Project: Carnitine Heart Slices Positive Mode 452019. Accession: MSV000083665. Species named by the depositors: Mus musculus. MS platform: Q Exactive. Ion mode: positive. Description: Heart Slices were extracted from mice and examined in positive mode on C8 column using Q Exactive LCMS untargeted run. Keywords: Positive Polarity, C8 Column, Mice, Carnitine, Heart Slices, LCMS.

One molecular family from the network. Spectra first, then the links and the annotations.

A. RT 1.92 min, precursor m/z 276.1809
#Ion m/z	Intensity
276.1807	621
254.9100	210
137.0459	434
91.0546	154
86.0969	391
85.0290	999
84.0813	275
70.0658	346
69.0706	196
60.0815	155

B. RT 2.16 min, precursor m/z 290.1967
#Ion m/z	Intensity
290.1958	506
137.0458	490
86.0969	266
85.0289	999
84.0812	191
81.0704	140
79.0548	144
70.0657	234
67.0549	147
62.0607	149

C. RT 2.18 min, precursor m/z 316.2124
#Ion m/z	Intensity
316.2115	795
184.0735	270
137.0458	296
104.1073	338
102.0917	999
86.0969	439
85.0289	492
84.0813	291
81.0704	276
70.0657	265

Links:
C = B +C2H2 (26.0157)
B = A +CH2 (14.0159)

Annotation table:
B: Level 3: CAR 7:0;O | C14H27NO5 | [M+H]+.
C: Level 3: CAR 9:1;O | C16H29NO5 | [M+H]+.
A: Level 3: CAR 6:0;O | C13H25NO5 | [M+H]+.
